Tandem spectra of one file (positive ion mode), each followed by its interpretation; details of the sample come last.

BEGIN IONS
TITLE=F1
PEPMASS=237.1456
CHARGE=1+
56.9649 25
67.0541 25 C5H7+ loss of C7H15NaO3
69.0698 21 C5H9+ loss of C7H13NaO3
79.0543 19 C6H7+ loss of C6H15NaO3
83.0856 14 C6H11+ loss of C6H11NaO3
90.9767 20
91.0539 15 C7H7+ loss of C5H15NaO3
93.0699 19 C7H9+ loss of C5H13NaO3
95.0492 19 C6H7O+ loss of C6H15NaO2
95.0857 18 C7H11+ loss of C5H11NaO3
97.0649 18 C6H9O+ loss of C6H13NaO2
105.0702 19 C8H9+ loss of C4H13NaO3
107.0855 16 C8H11+ loss of C4H11NaO3
123.0804 68 C8H11O+ loss of C4H11NaO2
137.0965 17 C9H13O+ loss of C3H9NaO2
159.1170 26 C12H15+ loss of H7NaO3
179.1067 22
237.1464 100 C12H22NaO3+ precursor
END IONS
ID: Ion formula C12H22NaO3+; adduct and structure open. This ion alone may not settle the call. Estimated probability 0.95. Retention 452 s. Energy setting: 60.

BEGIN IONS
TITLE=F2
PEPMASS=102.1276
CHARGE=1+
57.0700 5 C4H9+ loss of C2H7N
58.0653 13 C3H8N+ loss of C3H8
61.0284 1
72.0808 5 C4H10N+ loss of C2H6
74.0599 2
74.0965 21 C4H12N+ loss of C2H4
85.0285 1
102.1278 100 C6H16N+ precursor
END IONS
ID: Ion formula C6H16N+; adduct and structure open. Likely class: Organonitrogen compounds. Estimated probability 1.00. Retention 455 s. Energy setting: 60.

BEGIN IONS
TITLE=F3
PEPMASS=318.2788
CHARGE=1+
58.0653 13 C3H8N+
65.0386 6 C5H5+
91.0543 100 C7H7+
113.0962 3
226.2166 12 C14H28NO+ loss of C7H8
318.2794 30 C21H36NO+ precursor
END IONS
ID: Ion formula C21H36NO+; adduct and structure open. Likely class: Benzene and substituted derivatives. Estimated probability 1.00. Retention 456 s. Energy setting: 60.

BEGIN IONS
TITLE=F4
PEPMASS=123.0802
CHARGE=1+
53.0387 3 C4H5+ loss of C4H6O
55.0543 3 C4H7+ loss of C4H4O
57.0701 2
60.9381 2
67.0543 19 C5H7+ loss of C3H4O
77.0385 2 C6H5+ loss of C2H6O
78.0339 2
79.0542 14 C6H7+ loss of C2H4O
80.0495 29
81.0699 51 C6H9+ loss of C2H2O
91.0390 2
93.0700 4 C7H9+ loss of CH2O
95.0492 14 C6H7O+ loss of C2H4
95.0857 13 C7H11+ loss of CO
96.0443 9
105.0448 3
108.0569 3
123.0805 100 C8H11O+ precursor
END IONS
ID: Ion C8H11O+, likely [M+H]+ of C8H10O; structure open. Likely class: Phenols. Estimated probability 0.93. Retention 458 s. Energy setting: 60.
Candidates for C8H10O [M+H]+, with the chance of each: 3,4-Xylenol, Cc1ccc(O)cc1C 0.06; 2-Methylbenzyl alcohol, Cc1ccccc1CO 0.04; 2,4-dimethylphenol, Cc1ccc(O)c(C)c1 0.04; 4-Ethylphenol, CCc1ccc(O)cc1 0.04; 2,6-Xylenol, Cc1cccc(C)c1O 0.04; other 0.78

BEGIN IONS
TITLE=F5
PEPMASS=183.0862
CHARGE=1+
55.0180 6 C3H3O+ loss of C3H12O5
55.0544 8 C4H7+ loss of C2H8O6
56.9424 8
57.0337 16 C3H5O+ loss of C3H10O5
61.0285 15 C2H5O2+ loss of C4H10O4
69.0335 100 C4H5O+ loss of C2H10O5
71.0491 7 C4H7O+ loss of C2H8O5
73.0284 7 C3H5O2+ loss of C3H10O4
81.0335 9 C5H5O+ loss of CH10O5
83.0491 29 C5H7O+ loss of CH8O5
85.0284 26 C4H5O2+ loss of C2H10O4
87.0440 10 C4H7O2+ loss of C2H8O4
99.0441 11 C5H7O2+ loss of CH8O4
103.0389 5 C4H7O3+ loss of C2H8O3
104.9632 6
111.0441 17 C6H7O2+ loss of H8O4
113.9638 7
129.0546 15 C6H9O3+ loss of 3 H2O
END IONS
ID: Formula C6H14O6, ion [M+H]+. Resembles Mannitol (OCC(O)C(O)C(O)C(O)CO) but not peak for peak; possibly an isomer. Retention 460 s. Energy setting: 60.

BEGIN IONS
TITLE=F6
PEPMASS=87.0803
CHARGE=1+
53.0023 7
55.0181 3
55.0545 17 C4H7+ loss of CH4O
59.0492 14 C3H7O+ loss of C2H4
69.0334 17
69.0699 100 C5H9+ loss of H2O
70.0649 4
87.0806 44 C5H11O+ precursor
END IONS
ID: Ion C5H11O+, likely [M+H]+ of C5H10O; structure open. Estimated probability 0.97. Retention 460 s. Energy setting: 60.
Candidates for C5H10O [M+H]+, with the chance of each: Cyclopentanol, OC1CCCC1 0.25; 2-Methyltetrahydrofuran, CC1CCCO1 0.05; Isoprenol, C=C(C)CCO 0.04; Tetrahydropyran, C1CCOCC1 0.03; other 0.63

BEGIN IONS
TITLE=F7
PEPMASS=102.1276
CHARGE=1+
56.0496 1
57.0700 5 C4H9+ loss of C2H7N
58.0653 13 C3H8N+ loss of C3H8
60.0444 1
61.0284 1
72.0808 4 C4H10N+ loss of C2H6
74.0602 2
74.0965 19 C4H12N+ loss of C2H4
84.0447 1
85.0284 1
102.1278 100 C6H16N+ precursor
END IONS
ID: Ion C6H16N+, likely [M+H]+ of C6H15N; structure open. Likely class: Organonitrogen compounds. Estimated probability 0.89. Retention 464 s. Energy setting: 60.
Candidates for C6H15N [M+H]+, with the chance of each: Triethylamine, CCN(CC)CC 0.56; other 0.44

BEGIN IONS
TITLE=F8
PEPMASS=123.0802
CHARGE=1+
53.0387 2 C4H5+ loss of C4H6O
55.0543 3 C4H7+ loss of C4H4O
60.9381 2
67.0542 17 C5H7+ loss of C3H4O
79.0542 10 C6H7+ loss of C2H4O
80.0495 20
81.0699 29 C6H9+ loss of C2H2O
91.0391 2
93.0698 3 C7H9+ loss of CH2O
95.0493 9 C6H7O+ loss of C2H4
95.0856 10 C7H11+ loss of CO
96.0444 8
105.0446 3
105.0700 2 C8H9+ loss of H2O
106.9437 2
108.0570 3 C7H8O+•
108.9591 2
123.0805 100 C8H11O+ precursor
END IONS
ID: Ion C8H11O+, likely [M+H]+ of C8H10O; structure open. Likely class: Phenols. Estimated probability 0.93. Retention 467 s. Energy setting: 60.
Candidates for C8H10O [M+H]+, with the chance of each: 3,4-Xylenol, Cc1ccc(O)cc1C 0.06; 2-Methylbenzyl alcohol, Cc1ccccc1CO 0.04; 2,4-dimethylphenol, Cc1ccc(O)c(C)c1 0.04; 4-Ethylphenol, CCc1ccc(O)cc1 0.04; 2,6-Xylenol, Cc1cccc(C)c1O 0.04; other 0.78

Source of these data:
MS platform: Thermo Q Exactive Orbitrap
This injection: method: positive mode, data-dependent top5 MS2; run type: pooled QC; chromatography: Reversed phase; ACQUITY UPLC BEH C18 (100 x 2.1mm,1.7um); material: Plant
Dataset: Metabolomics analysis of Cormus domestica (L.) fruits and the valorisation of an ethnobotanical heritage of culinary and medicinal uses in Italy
